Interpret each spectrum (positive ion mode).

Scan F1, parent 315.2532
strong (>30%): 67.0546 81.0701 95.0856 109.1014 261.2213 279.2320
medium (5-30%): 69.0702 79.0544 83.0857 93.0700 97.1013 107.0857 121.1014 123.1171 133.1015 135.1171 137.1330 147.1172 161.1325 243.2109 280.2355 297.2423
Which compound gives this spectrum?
Likely formula C18H34O4 ([M+H]+, ion C18H35O4+). (p = 0.80). It comes off at 4.6 min.
Structure candidates for C18H34O4 [M+H]+, most likely first: 18-hydroxy-(9,10)-epoxy-octadecanoate, O=C(O)CCCCCCCC1OC1CCCCCCCCO 0.10; not listed 0.90
Peak formulas, by exact mass: 67.0546 C5H7+; 69.0702 C5H9+; 79.0544 C6H7+; 81.0701 C6H9+; 83.0857 C6H11+; 93.0700 C7H9+; 95.0856 C7H11+; 97.1013 C7H13+; 107.0857 C8H11+; 109.1014 C8H13+; 121.1014 C9H13+; 123.1171 C9H15+; 133.1015 C10H13+; 135.1171 C10H15+; 137.1330 C10H17+; 147.1172 C11H15+; 161.1325 C12H17+; 243.2109 C18H27+ loss of H8O4; 261.2213 C18H29O+ loss of 3 H2O; 279.2320 C18H31O2+ loss of 2 H2O; 297.2423 C18H33O3+ loss of H2O

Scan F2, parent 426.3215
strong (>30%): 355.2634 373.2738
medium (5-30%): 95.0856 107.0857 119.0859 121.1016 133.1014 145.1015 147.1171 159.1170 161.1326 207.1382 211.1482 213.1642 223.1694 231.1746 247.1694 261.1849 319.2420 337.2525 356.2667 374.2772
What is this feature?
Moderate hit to cholic acid, CC(CCC(=O)O)C1CCC2C3C(O)CC4CC(O)CCC4(C)C3CC(O)C12C; C24H40O5 as [M+NH4]+. The formula is firmer than the structure. It comes off at 4.2 min.
Peak formulas, by exact mass: 95.0856 C7H11+; 107.0857 C8H11+; 119.0859 C9H11+; 121.1016 C9H13+; 133.1014 C10H13+; 145.1015 C11H13+; 147.1171 C11H15+; 159.1170 C12H15+; 161.1326 C12H17+; 213.1642 C16H21+; 337.2525 C24H33O+ loss of H11NO4; 355.2634 C24H35O2+ loss of H9NO3; 373.2738 C24H37O3+ loss of 2 H2O + NH3

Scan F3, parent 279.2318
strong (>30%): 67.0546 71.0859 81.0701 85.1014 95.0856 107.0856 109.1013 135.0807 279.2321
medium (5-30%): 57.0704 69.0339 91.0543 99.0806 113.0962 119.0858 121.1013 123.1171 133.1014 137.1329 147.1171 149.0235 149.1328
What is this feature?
The ion is C18H31O2+. Likely class: Fatty Acyls. (p = 1.00). It comes off at 4.8 min.
Peak formulas, by exact mass: 57.0704 C4H9+; 67.0546 C5H7+; 69.0339 C4H5O+; 71.0859 C5H11+; 81.0701 C6H9+; 85.1014 C6H13+; 91.0543 C7H7+; 95.0856 C7H11+; 99.0806 C6H11O+; 107.0856 C8H11+; 109.1013 C8H13+; 113.0962 C7H13O+; 119.0858 C9H11+; 121.1013 C9H13+; 123.1171 C9H15+; 133.1014 C10H13+; 135.0807 C9H11O+; 137.1329 C10H17+; 147.1171 C11H15+; 149.1328 C11H17+; 279.2321 C18H31O2+ (precursor)

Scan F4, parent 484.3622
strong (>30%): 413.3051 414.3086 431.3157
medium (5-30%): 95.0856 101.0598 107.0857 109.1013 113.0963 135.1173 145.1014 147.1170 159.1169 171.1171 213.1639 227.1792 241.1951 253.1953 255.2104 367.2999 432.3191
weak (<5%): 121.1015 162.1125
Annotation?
Likely formula C27H46O6 ([M+NH4]+, ion C27H50NO6+). (p = 0.98). It comes off at 4.5 min.
Structure candidates for C27H46O6 [M+NH4]+, most likely first: CC(CCC(O)C(C)C(=O)O)C1CCC2C3C(O)CC4CC(O)CCC4(C)C3CC(O)C12C 0.13; CC(CCCC(C)(O)C(=O)O)C1CCC2C3C(O)CC4CC(O)CCC4(C)C3CC(O)C12C 0.11; CC(CCC(O)C(C)C(=O)O)C1C(O)CC2C3C(O)CC4CC(O)CCC4(C)C3CCC21C 0.03; not listed 0.73
Peak formulas, by exact mass: 95.0856 C7H11+; 101.0598 C5H9O2+; 107.0857 C8H11+; 109.1013 C8H13+; 113.0963 C7H13O+; 121.1015 C9H13+; 135.1173 C10H15+; 145.1014 C11H13+; 147.1170 C11H15+; 159.1169 C12H15+; 162.1125 C7H16NO3+; 171.1171 C13H15+; 213.1639 C16H21+; 227.1792 C17H23+; 241.1951 C18H25+; 253.1953 C19H25+; 255.2104 C19H27+; 367.2999 C26H39O+; 413.3051 C27H41O3+ loss of H9NO3; 431.3157 C27H43O4+ loss of 2 H2O + NH3

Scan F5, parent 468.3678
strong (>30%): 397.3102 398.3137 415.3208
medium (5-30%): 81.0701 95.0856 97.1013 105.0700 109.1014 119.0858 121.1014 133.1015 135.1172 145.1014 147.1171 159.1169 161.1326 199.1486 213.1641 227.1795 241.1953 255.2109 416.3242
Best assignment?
trihydroxycholestanoic acid, C27H46O5, [M+NH4]+, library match (level 2). SMILES CC(CCCC(C)C1CCC2C3C(O)CC4CC(O)CCC4(C)C3CC(O)C12C)C(=O)O. It comes off at 5.0 min.
Peak formulas, by exact mass: 81.0701 C6H9+; 95.0856 C7H11+; 97.1013 C7H13+; 105.0700 C8H9+; 109.1014 C8H13+; 119.0858 C9H11+; 121.1014 C9H13+; 133.1015 C10H13+; 135.1172 C10H15+; 145.1014 C11H13+; 147.1171 C11H15+; 159.1169 C12H15+; 161.1326 C12H17+; 199.1486 C15H19+; 213.1641 C16H21+; 227.1795 C17H23+; 241.1953 C18H25+; 255.2109 C19H27+; 397.3102 C27H41O2+ loss of H9NO3; 415.3208 C27H43O3+ loss of 2 H2O + NH3

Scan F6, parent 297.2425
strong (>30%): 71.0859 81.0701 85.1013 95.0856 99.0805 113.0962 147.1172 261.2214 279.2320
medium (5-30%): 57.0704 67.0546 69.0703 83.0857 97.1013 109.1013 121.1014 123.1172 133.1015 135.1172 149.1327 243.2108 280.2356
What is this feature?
The ion is C18H33O3+. (p = 1.00). It comes off at 4.9 min.
Peak formulas, by exact mass: 57.0704 C4H9+; 67.0546 C5H7+; 69.0703 C5H9+; 71.0859 C5H11+; 81.0701 C6H9+; 83.0857 C6H11+; 85.1013 C6H13+; 95.0856 C7H11+; 97.1013 C7H13+; 99.0805 C6H11O+; 109.1013 C8H13+; 113.0962 C7H13O+; 121.1014 C9H13+; 123.1172 C9H15+; 133.1015 C10H13+; 135.1172 C10H15+; 147.1172 C11H15+; 149.1327 C11H17+; 243.2108 C18H27+ loss of 3 H2O; 261.2214 C18H29O+ loss of 2 H2O; 279.2320 C18H31O2+ loss of H2O

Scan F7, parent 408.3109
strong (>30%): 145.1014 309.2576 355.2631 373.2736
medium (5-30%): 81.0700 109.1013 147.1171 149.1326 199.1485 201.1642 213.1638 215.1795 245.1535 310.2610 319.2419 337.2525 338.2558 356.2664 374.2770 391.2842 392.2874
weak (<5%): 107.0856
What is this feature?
C24H38O4, [M+NH4]+: 12-Ketolithocholic acid or an isomer (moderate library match). CC(CCC(=O)O)C1CCC2C3CCC4CC(O)CCC4(C)C3CC(=O)C12C. It comes off at 4.7 min.
Peak formulas, by exact mass: 81.0700 C6H9+; 107.0856 C8H11+; 109.1013 C8H13+; 145.1014 C11H13+; 147.1171 C11H15+; 149.1326 C11H17+; 199.1485 C15H19+; 201.1642 C15H21+; 213.1638 C16H21+; 215.1795 C16H23+; 309.2576 C23H33+ loss of CH9NO4; 337.2525 C24H33O+ loss of H9NO3; 355.2631 C24H35O2+ loss of 2 H2O + NH3; 373.2736 C24H37O3+ loss of H2O + NH3; 391.2842 C24H39O4+ loss of NH3

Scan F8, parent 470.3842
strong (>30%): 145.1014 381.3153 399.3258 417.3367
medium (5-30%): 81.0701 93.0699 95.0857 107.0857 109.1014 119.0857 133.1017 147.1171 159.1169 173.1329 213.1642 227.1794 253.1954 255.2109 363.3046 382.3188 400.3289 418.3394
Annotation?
Likely formula C27H48O5 ([M+NH4]+, ion C27H52NO5+). (p = 0.99). It comes off at 4.4 min.
Structure candidates for C27H48O5 [M+NH4]+, most likely first: 5beta-Bufol, CC(CCCC(C)(O)CO)C1CCC2C3C(O)CC4CC(O)CCC4(C)C3CC(O)C12C 0.14; 5b-Cholestane-3a,7a,12a,24,25-pentol, CC(CCC(O)C(C)(C)O)C1CCC2C3C(O)CC4CC(O)CCC4(C)C3CC(O)C12C 0.08; 5b-Cholestane-3a,7a,12a,23R,25-pentol, CC(CC(O)CC(C)(C)O)C1CCC2C3C(O)CC4CC(O)CCC4(C)C3CC(O)C12C 0.05; 5beta-cholestane-3alpha,7alpha,12alpha,24,26-pentol, CC(CO)C(O)CCC(C)C1CCC2C3C(O)CC4CC(O)CCC4(C)C3CC(O)C12C 0.04; not listed 0.69
Peak formulas, by exact mass: 81.0701 C6H9+; 93.0699 C7H9+; 95.0857 C7H11+; 107.0857 C8H11+; 109.1014 C8H13+; 119.0857 C9H11+; 133.1017 C10H13+; 145.1014 C11H13+; 147.1171 C11H15+; 159.1169 C12H15+; 173.1329 C13H17+; 213.1642 C16H21+; 227.1794 C17H23+; 253.1954 C19H25+; 255.2109 C19H27+; 381.3153 C27H41O+ loss of H11NO4; 399.3258 C27H43O2+ loss of H9NO3; 417.3367 C27H45O3+ loss of 2 H2O + NH3

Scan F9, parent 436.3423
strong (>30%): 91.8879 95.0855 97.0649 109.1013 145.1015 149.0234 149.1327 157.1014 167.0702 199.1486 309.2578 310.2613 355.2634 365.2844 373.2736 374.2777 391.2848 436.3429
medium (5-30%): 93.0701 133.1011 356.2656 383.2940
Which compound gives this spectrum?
The ion is C26H46NO4+. (p = 0.99). It comes off at 4.7 min.
Peak formulas, by exact mass: 93.0701 C7H9+; 95.0855 C7H11+; 97.0649 C6H9O+; 109.1013 C8H13+; 133.1011 C10H13+; 145.1015 C11H13+; 149.0234 C8H5O3+; 149.1327 C11H17+; 157.1014 C12H13+; 167.0702 C9H11O3+; 199.1486 C15H19+; 309.2578 C23H33+; 355.2634 C24H35O2+ loss of C2H11NO2; 365.2844 C26H37O+ loss of H9NO3; 373.2736 C24H37O3+ loss of C2H9NO; 383.2940 C26H39O2+ loss of 2 H2O + NH3; 391.2848 C24H39O4+ loss of C2H7N; 436.3429 C26H46NO4+ (precursor)

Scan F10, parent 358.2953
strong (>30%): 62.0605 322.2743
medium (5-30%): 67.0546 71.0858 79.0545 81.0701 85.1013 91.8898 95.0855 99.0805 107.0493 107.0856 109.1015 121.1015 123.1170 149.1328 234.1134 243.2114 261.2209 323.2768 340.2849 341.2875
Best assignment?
The ion is C20H40NO4+. (p = 0.99). It comes off at 4.2 min.
Peak formulas, by exact mass: 62.0605 C2H8NO+; 67.0546 C5H7+; 71.0858 C5H11+; 79.0545 C6H7+; 81.0701 C6H9+; 85.1013 C6H13+; 95.0855 C7H11+; 99.0805 C6H11O+; 107.0493 C7H7O+; 107.0856 C8H11+; 109.1015 C8H13+; 121.1015 C9H13+; 123.1170 C9H15+; 149.1328 C11H17+; 243.2114 C18H27+; 261.2209 C18H29O+ loss of C2H11NO3; 322.2743 C20H36NO2+ loss of 2 H2O; 340.2849 C20H38NO3+ loss of H2O

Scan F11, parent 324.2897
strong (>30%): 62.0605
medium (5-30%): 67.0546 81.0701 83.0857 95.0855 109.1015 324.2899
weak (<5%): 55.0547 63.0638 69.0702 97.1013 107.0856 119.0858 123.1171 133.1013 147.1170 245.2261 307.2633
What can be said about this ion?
Lipid NAE 18:2 (C20H37NO2, [M+H]+); chains and positions are not fixed. (p = 0.97). It comes off at 5.0 min.
Peak formulas, by exact mass: 62.0605 C2H8NO+; 67.0546 C5H7+; 69.0702 C5H9+; 81.0701 C6H9+; 83.0857 C6H11+; 95.0855 C7H11+; 109.1015 C8H13+; 324.2899 C20H38NO2+ (precursor)

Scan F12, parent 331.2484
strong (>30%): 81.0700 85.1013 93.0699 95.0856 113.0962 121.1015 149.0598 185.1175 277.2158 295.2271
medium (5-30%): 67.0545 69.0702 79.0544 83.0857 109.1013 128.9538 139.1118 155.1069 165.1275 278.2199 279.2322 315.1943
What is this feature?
Likely formula C18H34O5 ([M+H]+, ion C18H35O5+). (p = 0.93). It comes off at 4.5 min.
Peak formulas, by exact mass: 67.0545 C5H7+; 69.0702 C5H9+; 79.0544 C6H7+; 81.0700 C6H9+; 83.0857 C6H11+; 85.1013 C6H13+; 93.0699 C7H9+; 95.0856 C7H11+; 109.1013 C8H13+; 113.0962 C7H13O+; 121.1015 C9H13+; 139.1118 C9H15O+; 149.0598 C9H9O2+; 155.1069 C9H15O2+; 165.1275 C11H17O+; 185.1175 C10H17O3+; 277.2158 C18H29O2+ loss of 3 H2O; 295.2271 C18H31O3+ loss of 2 H2O

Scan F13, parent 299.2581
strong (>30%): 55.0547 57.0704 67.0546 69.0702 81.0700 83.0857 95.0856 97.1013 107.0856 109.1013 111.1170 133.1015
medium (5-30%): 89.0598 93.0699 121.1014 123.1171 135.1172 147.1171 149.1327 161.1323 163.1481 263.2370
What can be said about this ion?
The ion is C18H35O3+. (p = 1.00). It comes off at 4.4 min.
Peak formulas, by exact mass: 55.0547 C4H7+; 57.0704 C4H9+; 67.0546 C5H7+; 69.0702 C5H9+; 81.0700 C6H9+; 83.0857 C6H11+; 93.0699 C7H9+; 95.0856 C7H11+; 97.1013 C7H13+; 107.0856 C8H11+; 109.1013 C8H13+; 111.1170 C8H15+; 121.1014 C9H13+; 123.1171 C9H15+; 133.1015 C10H13+; 135.1172 C10H15+; 147.1171 C11H15+; 149.1327 C11H17+; 161.1323 C12H17+; 163.1481 C12H19+; 263.2370 C18H31O+ loss of 2 H2O

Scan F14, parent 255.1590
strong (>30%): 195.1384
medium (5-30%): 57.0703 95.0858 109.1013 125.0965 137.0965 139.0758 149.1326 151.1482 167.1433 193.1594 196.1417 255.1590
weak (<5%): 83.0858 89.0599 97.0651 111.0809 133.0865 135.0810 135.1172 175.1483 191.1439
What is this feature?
The ion is C14H23O4+. (p = 0.99). It comes off at 4.2 min.
Peak formulas, by exact mass: 57.0703 C4H9+; 95.0858 C7H11+; 109.1013 C8H13+; 111.0809 C7H11O+; 125.0965 C8H13O+; 137.0965 C9H13O+; 139.0758 C8H11O2+; 149.1326 C11H17+; 151.1482 C11H19+; 167.1433 C11H19O+ loss of C3H4O3; 191.1439 C13H19O+ loss of CH2O2 + H2O; 193.1594 C13H21O+ loss of CH2O3; 195.1384 C12H19O2+ loss of C2H4O2; 255.1590 C14H23O4+ (precursor)

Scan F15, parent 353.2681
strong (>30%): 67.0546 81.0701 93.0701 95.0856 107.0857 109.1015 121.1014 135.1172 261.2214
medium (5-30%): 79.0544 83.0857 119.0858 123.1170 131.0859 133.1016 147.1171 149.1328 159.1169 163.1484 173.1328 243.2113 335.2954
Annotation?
Lipid MG 18:3 (C21H36O4, [M+H]+); chains and positions are not fixed. (p = 0.93). It comes off at 5.0 min.
Peak formulas, by exact mass: 67.0546 C5H7+; 79.0544 C6H7+; 81.0701 C6H9+; 83.0857 C6H11+; 93.0701 C7H9+; 95.0856 C7H11+; 107.0857 C8H11+; 109.1015 C8H13+; 119.0858 C9H11+; 121.1014 C9H13+; 123.1170 C9H15+; 131.0859 C10H11+; 133.1016 C10H13+; 135.1172 C10H15+; 147.1171 C11H15+; 149.1328 C11H17+; 159.1169 C12H15+; 163.1484 C12H19+; 173.1328 C13H17+; 243.2113 C18H27+; 261.2214 C18H29O+ loss of C3H8O3

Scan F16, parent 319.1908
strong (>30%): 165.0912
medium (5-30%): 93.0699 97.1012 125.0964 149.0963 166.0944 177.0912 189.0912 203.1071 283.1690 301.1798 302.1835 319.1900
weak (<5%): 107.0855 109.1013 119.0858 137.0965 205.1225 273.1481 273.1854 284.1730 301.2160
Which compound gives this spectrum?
The ion is C19H27O4+. (p = 1.00). It comes off at 4.3 min.
Peak formulas, by exact mass: 93.0699 C7H9+; 97.1012 C7H13+; 107.0855 C8H11+; 109.1013 C8H13+; 119.0858 C9H11+; 125.0964 C8H13O+; 137.0965 C9H13O+; 149.0963 C10H13O+; 165.0912 C10H13O2+; 177.0912 C11H13O2+; 189.0912 C12H13O2+; 203.1071 C13H15O2+; 205.1225 C13H17O2+; 273.1481 C17H21O3+ loss of C2H6O; 273.1854 C18H25O2+ loss of CH2O2; 283.1690 C19H23O2+ loss of 2 H2O; 301.1798 C19H25O3+ loss of H2O; 319.1900 C19H27O4+ (precursor)

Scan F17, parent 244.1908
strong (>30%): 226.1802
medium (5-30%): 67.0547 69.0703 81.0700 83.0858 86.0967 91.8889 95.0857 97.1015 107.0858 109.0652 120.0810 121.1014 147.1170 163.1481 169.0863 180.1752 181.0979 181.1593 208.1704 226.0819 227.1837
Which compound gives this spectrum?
Likely formula C13H25NO3 ([M+H]+, ion C13H26NO3+). Likely class: Fatty Acyls. (p = 0.94). It comes off at 4.4 min.
Structure candidates for C13H25NO3 [M+H]+, most likely first: 13-amino-13-oxotridecanoic acid, NC(=O)CCCCCCCCCCCC(=O)O (in silico) 0.21; not listed 0.79
Peak formulas, by exact mass: 67.0547 C5H7+; 69.0703 C5H9+; 81.0700 C6H9+; 83.0858 C6H11+; 86.0967 C5H12N+; 95.0857 C7H11+; 97.1015 C7H13+; 107.0858 C8H11+; 109.0652 C7H9O+; 120.0810 C8H10N+; 121.1014 C9H13+; 147.1170 C11H15+ loss of C2H11NO3; 163.1481 C12H19+ loss of CH7NO3; 180.1752 C12H22N+ loss of CH2O2 + H2O; 181.1593 C12H21O+ loss of CH5NO2; 208.1704 C13H22NO+ loss of 2 H2O; 226.1802 C13H24NO2+ loss of H2O

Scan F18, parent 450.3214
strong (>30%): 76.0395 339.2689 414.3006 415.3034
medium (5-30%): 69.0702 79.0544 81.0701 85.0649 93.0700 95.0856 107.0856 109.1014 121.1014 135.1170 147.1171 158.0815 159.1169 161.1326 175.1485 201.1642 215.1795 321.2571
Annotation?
[M+H]+ of C26H43NO5: Glycoursodeoxycholic acid, CC(CCC(=O)NCC(=O)O)C1CCC2C3C(O)CC4CC(O)CCC4(C)C3CCC12C, or an isomer much like it. (p = 0.96). It comes off at 4.4 min.
Structure candidates for C26H43NO5 [M+H]+, most likely first: Glycoursodeoxycholic acid, CC(CCC(=O)NCC(=O)O)C1CCC2C3C(O)CC4CC(O)CCC4(C)C3CCC12C 0.38; glycodeoxycholic acid, CC(CCC(=O)NCC(=O)O)C1CCC2C3CCC4CC(O)CCC4(C)C3CC(O)C12C 0.06; Glycohyodeoxycholic acid, CC(CCC(=O)NCC(=O)O)C1CCC2C3CC(O)C4CC(O)CCC4(C)C3CCC12C 0.05; not listed 0.51
Peak formulas, by exact mass: 69.0702 C5H9+; 76.0395 C2H6NO2+; 79.0544 C6H7+; 81.0701 C6H9+; 85.0649 C5H9O+; 93.0700 C7H9+; 95.0856 C7H11+; 107.0856 C8H11+; 109.1014 C8H13+; 121.1014 C9H13+; 135.1170 C10H15+; 147.1171 C11H15+; 158.0815 C7H12NO3+; 159.1169 C12H15+; 161.1326 C12H17+; 175.1485 C13H19+; 201.1642 C15H21+; 215.1795 C16H23+; 321.2571 C24H33+; 339.2689 C24H35O+; 414.3006 C26H40NO3+ loss of 2 H2O

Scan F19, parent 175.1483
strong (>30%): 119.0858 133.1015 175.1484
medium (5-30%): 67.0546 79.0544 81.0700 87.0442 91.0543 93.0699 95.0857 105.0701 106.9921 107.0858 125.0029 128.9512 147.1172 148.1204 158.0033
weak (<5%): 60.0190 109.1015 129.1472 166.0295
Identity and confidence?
The ion is C13H19+. Possibly formed in the source. (p = 1.00). It comes off at 4.1 min.
Peak formulas, by exact mass: 67.0546 C5H7+; 79.0544 C6H7+ loss of C7H12; 81.0700 C6H9+ loss of C7H10; 91.0543 C7H7+ loss of C6H12; 93.0699 C7H9+ loss of C6H10; 95.0857 C7H11+ loss of C6H8; 105.0701 C8H9+ loss of C5H10; 107.0858 C8H11+ loss of C5H8; 109.1015 C8H13+ loss of C5H6; 119.0858 C9H11+ loss of C4H8; 133.1015 C10H13+ loss of C3H6; 147.1172 C11H15+ loss of C2H4; 175.1484 C13H19+ (precursor)

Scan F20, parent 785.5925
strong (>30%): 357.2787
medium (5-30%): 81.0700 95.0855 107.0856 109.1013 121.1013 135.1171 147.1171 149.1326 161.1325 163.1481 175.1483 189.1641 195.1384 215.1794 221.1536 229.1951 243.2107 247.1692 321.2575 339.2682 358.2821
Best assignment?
The ion is C48H81O8+. Likely class: Steroids and steroid derivatives. (p = 1.00). It comes off at 4.9 min.
Structure candidates for C24H40O4 [2M+H]+, most likely first: Deoxycholic acid, CC(CCC(=O)O)C1CCC2C3CCC4CC(O)CCC4(C)C3CC(O)C12C 0.30; ChenoDeoxyCholic acid, CC(CCC(=O)O)C1CCC2C3C(O)CC4CC(O)CCC4(C)C3CCC12C 0.14; CC(CCC(=O)O)C1CCC2C3CCC4CC(O)CCC4(C)C3C(O)CC12C 0.06; Hyodeoxycholic acid, CC(CCC(=O)O)C1CCC2C3CC(O)C4CC(O)CCC4(C)C3CCC12C 0.06; 1beta,3alpha-Dihydroxy-5beta-cholan-24-oic Acid, CC(CCC(=O)O)C1CCC2C3CCC4CC(O)CC(O)C4(C)C3CCC12C 0.05; not listed 0.39
Peak formulas, by exact mass: 81.0700 C6H9+; 95.0855 C7H11+; 107.0856 C8H11+; 109.1013 C8H13+; 121.1013 C9H13+; 135.1171 C10H15+; 147.1171 C11H15+; 149.1326 C11H17+; 161.1325 C12H17+; 163.1481 C12H19+; 175.1483 C13H19+; 189.1641 C14H21+; 195.1384 C12H19O2+; 215.1794 C16H23+; 221.1536 C14H21O2+; 229.1951 C17H25+; 243.2107 C18H27+; 247.1692 C16H23O2+; 321.2575 C24H33+; 339.2682 C24H35O+; 357.2787 C24H37O2+

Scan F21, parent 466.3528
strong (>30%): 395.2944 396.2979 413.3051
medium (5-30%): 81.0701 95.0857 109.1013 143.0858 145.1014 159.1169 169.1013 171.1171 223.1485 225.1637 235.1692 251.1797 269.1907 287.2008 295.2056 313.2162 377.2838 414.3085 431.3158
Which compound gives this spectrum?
Likely formula C27H44O5 ([M+NH4]+, ion C27H48NO5+). (p = 0.98). It comes off at 4.7 min.
Structure candidates for C27H44O5 [M+NH4]+, most likely first: 3alpha,12alpha-Dihydroxy-7-oxo-5beta-cholestan-26-oic acid, CC(CCCC(C)C1CCC2C3C(=O)CC4CC(O)CCC4(C)C3CC(O)C12C)C(=O)O 0.15; CC1(C)CCC(C(C)(O)C2CCC3(O)C4=CCC5CC(O)C(O)CC5(C)C4CCC23C)O1 0.04; not listed 0.81
Peak formulas, by exact mass: 81.0701 C6H9+; 95.0857 C7H11+; 109.1013 C8H13+; 143.0858 C11H11+; 145.1014 C11H13+; 159.1169 C12H15+; 169.1013 C13H13+; 171.1171 C13H15+; 223.1485 C17H19+; 225.1637 C17H21+; 235.1692 C15H23O2+; 251.1797 C19H23+; 377.2838 C27H37O+ loss of H11NO4; 395.2944 C27H39O2+ loss of H9NO3; 413.3051 C27H41O3+ loss of 2 H2O + NH3; 431.3158 C27H43O4+ loss of H2O + NH3

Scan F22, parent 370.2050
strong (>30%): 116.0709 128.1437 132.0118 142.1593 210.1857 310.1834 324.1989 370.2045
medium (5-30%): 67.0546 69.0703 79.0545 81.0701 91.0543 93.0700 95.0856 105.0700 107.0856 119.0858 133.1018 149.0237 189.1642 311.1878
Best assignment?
Likely formula C19H31NO4S ([M+H]+, ion C19H32NO4S+). (p = 0.81). It comes off at 4.2 min.
Peak formulas, by exact mass: 67.0546 C5H7+; 69.0703 C5H9+; 79.0545 C6H7+; 81.0701 C6H9+; 91.0543 C7H7+; 93.0700 C7H9+; 95.0856 C7H11+; 105.0700 C8H9+; 107.0856 C8H11+; 116.0709 C5H10NO2+; 119.0858 C9H11+; 128.1437 C8H18N+; 132.0118 C4H6NO2S+; 133.1018 C10H13+; 142.1593 C9H20N+; 149.0237 C8H5O3+; 189.1642 C14H21+; 210.1857 C13H24NO+; 310.1834 C17H28NO2S+ loss of C2H4O2; 324.1989 C18H30NO2S+ loss of CH2O2; 370.2045 C19H32NO4S+ (precursor)

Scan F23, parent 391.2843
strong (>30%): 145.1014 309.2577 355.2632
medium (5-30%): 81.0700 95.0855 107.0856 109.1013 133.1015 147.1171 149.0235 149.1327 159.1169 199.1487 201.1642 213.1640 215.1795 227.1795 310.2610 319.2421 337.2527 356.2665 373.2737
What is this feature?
[M+H]+, C24H38O4, CC(CCC(=O)O)C1CCC2C3CCC4CC(O)CCC4(C)C3CC(=O)C12C, 12-Ketolithocholic acid [level 2]. It comes off at 4.7 min.
Peak formulas, by exact mass: 81.0700 C6H9+; 95.0855 C7H11+; 107.0856 C8H11+; 109.1013 C8H13+; 133.1015 C10H13+; 145.1014 C11H13+; 147.1171 C11H15+; 149.1327 C11H17+; 159.1169 C12H15+; 199.1487 C15H19+; 201.1642 C15H21+; 213.1640 C16H21+; 215.1795 C16H23+; 227.1795 C17H23+; 309.2577 C23H33+ loss of CH6O4; 319.2421 C24H31+ loss of H8O4; 337.2527 C24H33O+ loss of 3 H2O; 355.2632 C24H35O2+ loss of 2 H2O; 373.2737 C24H37O3+ loss of H2O

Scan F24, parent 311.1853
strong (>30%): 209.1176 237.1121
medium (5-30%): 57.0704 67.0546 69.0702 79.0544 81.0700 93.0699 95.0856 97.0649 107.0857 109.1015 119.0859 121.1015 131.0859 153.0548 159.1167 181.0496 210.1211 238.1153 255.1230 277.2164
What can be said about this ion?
Ion formula probably C17H27O5+. (p = 0.88). It comes off at 4.5 min.
Peak formulas, by exact mass: 57.0704 C4H9+; 67.0546 C5H7+; 69.0702 C5H9+; 79.0544 C6H7+; 81.0700 C6H9+; 93.0699 C7H9+; 95.0856 C7H11+; 97.0649 C6H9O+; 107.0857 C8H11+; 109.1015 C8H13+; 119.0859 C9H11+; 121.1015 C9H13+; 131.0859 C10H11+; 153.0548 C8H9O3+; 159.1167 C12H15+; 181.0496 C9H9O4+; 209.1176 C12H17O3+; 237.1121 C13H17O4+ loss of C4H10O; 255.1230 C13H19O5+ loss of C4H8

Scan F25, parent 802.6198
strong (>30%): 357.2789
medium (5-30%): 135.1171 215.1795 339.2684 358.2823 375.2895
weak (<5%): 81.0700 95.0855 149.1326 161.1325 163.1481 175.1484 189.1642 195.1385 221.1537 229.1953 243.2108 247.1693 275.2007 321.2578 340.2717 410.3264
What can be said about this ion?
The ion is C48H84NO8+. This ion alone may not settle the call. (p = 0.98). It comes off at 4.9 min.
Peak formulas, by exact mass: 135.1171 C10H15+; 195.1385 C12H19O2+; 215.1795 C16H23+; 221.1537 C14H21O2+; 321.2578 C24H33+; 339.2684 C24H35O+; 357.2789 C24H37O2+; 375.2895 C24H39O3+; 410.3264 C24H44NO4+
